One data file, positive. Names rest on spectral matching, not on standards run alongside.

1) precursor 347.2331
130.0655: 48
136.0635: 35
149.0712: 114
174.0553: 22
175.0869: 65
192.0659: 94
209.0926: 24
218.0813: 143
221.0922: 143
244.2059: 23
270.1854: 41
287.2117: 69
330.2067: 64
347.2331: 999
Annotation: C20H31N2O3+; most likely C20H30N2O3 as [M+H]+. No structure assigned. Eluted at 4.3 min.

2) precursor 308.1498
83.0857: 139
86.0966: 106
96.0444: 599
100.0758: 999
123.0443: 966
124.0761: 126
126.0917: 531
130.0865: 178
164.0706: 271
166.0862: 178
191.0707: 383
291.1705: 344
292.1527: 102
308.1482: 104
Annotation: Fragments: 123.0443 C7H7O2+, 100.0758 C5H10NO+. The ion is C16H22NO5+. Eluted at 2.9 min.

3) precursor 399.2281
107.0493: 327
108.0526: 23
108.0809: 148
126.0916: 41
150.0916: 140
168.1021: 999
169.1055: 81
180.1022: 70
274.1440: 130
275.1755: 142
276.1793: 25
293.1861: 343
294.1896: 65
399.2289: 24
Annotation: C23H31N2O4+; most likely C23H30N2O4 as [M+H]+. No structure assigned. Eluted at 3.8 min.

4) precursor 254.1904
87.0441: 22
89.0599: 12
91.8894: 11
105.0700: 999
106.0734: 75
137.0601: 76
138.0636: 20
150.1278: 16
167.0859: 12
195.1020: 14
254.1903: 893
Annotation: The ion is C18H24N+. Eluted at 3.6 min.

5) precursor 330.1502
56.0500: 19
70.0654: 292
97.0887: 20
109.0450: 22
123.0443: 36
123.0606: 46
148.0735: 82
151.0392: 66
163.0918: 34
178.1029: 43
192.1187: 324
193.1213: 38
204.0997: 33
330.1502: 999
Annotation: [M+H]+ of Paroxetine (C19H20FNO3); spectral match. Fc1ccc(C2CCNCC2COc2ccc3c(c2)OCO3)cc1 Isomers are not excluded. Belongs to Piperidines. Eluted at 3.6 min.

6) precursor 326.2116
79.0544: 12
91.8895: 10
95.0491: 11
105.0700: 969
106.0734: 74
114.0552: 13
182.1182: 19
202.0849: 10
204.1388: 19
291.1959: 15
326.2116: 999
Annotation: Tentative composition C21H28NO2+. Eluted at 3.4 min.

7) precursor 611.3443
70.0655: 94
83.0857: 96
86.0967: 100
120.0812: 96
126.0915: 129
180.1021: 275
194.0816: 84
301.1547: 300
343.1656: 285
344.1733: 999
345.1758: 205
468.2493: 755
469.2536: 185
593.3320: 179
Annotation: C33H47N4O7+; most likely C33H46N4O7 as [M+H]+. No structure assigned. Class: Tetrapyrroles and derivatives. Eluted at 3.3 min.

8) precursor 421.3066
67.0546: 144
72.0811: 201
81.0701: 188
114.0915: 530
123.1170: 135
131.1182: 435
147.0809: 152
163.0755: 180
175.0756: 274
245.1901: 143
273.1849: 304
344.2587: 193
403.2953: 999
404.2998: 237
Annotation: Main product ions: 403.2953 C24H39N2O3+, 273.1849 C18H25O2+, 175.0756 C11H11O2+, 131.1182 C6H15N2O+, 114.0915 C6H12NO+, 72.0811 C4H10N+. C24H41N2O4+; most likely C24H40N2O4 as [M+H]+. No structure assigned. Eluted at 4.5 min.

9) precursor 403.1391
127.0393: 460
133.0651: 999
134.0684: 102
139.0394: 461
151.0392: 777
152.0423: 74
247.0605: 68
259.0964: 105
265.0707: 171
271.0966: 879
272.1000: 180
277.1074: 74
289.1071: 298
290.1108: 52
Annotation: Main product ions: 271.0966 C16H15O4+, 133.0651 C9H9O+. Tentative composition C21H23O8+. Eluted at 3.1 min.

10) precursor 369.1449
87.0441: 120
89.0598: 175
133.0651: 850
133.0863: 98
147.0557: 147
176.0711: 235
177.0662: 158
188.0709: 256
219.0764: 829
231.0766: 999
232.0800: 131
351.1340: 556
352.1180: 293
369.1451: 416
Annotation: Main product ions: 231.0766 C12H11N2O3+, 219.0764 C11H11N2O3+, 133.0651 C9H9O+. C20H21N2O5+; most likely C20H20N2O5 as [M+H]+. No structure assigned. Eluted at 2.8 min.

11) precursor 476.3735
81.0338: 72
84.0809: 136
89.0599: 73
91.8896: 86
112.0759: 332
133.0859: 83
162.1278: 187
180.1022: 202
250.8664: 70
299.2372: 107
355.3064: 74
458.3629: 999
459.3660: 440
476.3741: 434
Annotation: Fragments: 458.3629 C29H48NO3+, 112.0759 C6H10NO+. The ion is C29H50NO4+. Eluted at 3.5 min.

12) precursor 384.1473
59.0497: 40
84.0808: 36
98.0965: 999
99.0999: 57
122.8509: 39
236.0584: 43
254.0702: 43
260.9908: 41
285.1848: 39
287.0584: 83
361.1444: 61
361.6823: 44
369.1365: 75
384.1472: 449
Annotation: Formula C21H22ClN3O2 ([M+H]+), rings plus double bonds: 12. No structure assigned. Eluted at 3.5 min.

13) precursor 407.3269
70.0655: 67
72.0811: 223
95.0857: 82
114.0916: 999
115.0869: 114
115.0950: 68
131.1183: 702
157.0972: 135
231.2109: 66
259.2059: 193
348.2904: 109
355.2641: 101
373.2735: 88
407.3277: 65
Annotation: Assigned ions: 259.2059 C18H27O+, 131.1183 C6H15N2O+, 114.0916 C6H12NO+, 72.0811 C4H10N+. The ion is C24H43N2O3+. Eluted at 4.5 min.

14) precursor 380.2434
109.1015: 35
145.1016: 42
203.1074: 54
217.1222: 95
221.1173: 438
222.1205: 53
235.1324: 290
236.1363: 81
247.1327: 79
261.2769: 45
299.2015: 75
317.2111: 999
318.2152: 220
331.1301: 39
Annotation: C21H34NO5+; most likely C21H30O5 as [M+NH4]+. No structure assigned. Class: Prenol lipids. Eluted at 4.8 min.

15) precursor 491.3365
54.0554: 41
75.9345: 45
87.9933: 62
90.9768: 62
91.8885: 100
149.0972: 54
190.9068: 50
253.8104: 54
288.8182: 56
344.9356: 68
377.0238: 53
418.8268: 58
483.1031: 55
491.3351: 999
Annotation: No confident match or formula. Eluted at 4.4 min.

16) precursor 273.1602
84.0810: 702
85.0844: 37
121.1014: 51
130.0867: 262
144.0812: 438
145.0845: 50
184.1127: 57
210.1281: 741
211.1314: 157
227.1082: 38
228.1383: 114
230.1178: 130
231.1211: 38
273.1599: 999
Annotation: Fragment formulas: 210.1281 C15H16N+, 144.0812 C10H10N+, 84.0810 C5H10N+. C16H21N2O2+; most likely C16H20N2O2 as [M+H]+. No structure assigned. Class: Carboxylic acids and derivatives. Eluted at 3.3 min.

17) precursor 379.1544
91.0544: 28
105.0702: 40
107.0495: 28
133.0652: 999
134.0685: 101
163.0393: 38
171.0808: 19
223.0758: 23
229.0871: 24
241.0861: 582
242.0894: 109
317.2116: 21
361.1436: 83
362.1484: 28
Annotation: The ion is C23H23O5+. Eluted at 4.4 min.

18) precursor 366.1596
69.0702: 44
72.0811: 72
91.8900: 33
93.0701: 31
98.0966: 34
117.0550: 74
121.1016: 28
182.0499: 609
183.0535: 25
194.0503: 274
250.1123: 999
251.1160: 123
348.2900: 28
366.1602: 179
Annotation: Peaks explained: 250.1123 C11H16N5S+, 194.0503 C7H8N5S+, 182.0499 C6H8N5S+, 117.0550 C5H9O3+, 72.0811 C4H10N+, 69.0702 C5H9+. C16H24N5O3S+; most likely C16H23N5O3S as [M+H]+. No structure assigned. Class: Purine nucleosides. Eluted at 3.9 min.
Ranked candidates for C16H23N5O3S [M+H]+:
CSc1nc(NCC=C(C)C)c2ncn(C3CC(O)C(CO)O3)c2n1 (in silico) (19%)
other (81%)

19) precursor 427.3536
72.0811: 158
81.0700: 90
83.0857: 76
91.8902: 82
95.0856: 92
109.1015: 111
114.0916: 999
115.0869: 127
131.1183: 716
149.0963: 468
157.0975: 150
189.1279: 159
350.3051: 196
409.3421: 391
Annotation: Assigned ions: 131.1183 C6H15N2O+, 114.0916 C6H12NO+. C24H47N2O4+; most likely C24H46N2O4 as [M+H]+. No structure assigned. Eluted at 4.7 min.

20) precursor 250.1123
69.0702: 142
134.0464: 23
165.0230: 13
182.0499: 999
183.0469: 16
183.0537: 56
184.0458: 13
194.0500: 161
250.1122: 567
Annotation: Main product ions: 194.0500 C7H8N5S+, 182.0499 C6H8N5S+, 69.0702 C5H9+. The ion is C11H16N5S+. Eluted at 3.7 min.

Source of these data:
Species: Homo sapiens
Instrument: Q Exactive
Preparation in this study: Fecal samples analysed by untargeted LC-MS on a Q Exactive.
Clinical group: inflammatory bowel disease
Material: feces
Project: IBD Stool Samples Metabolomics
Tags: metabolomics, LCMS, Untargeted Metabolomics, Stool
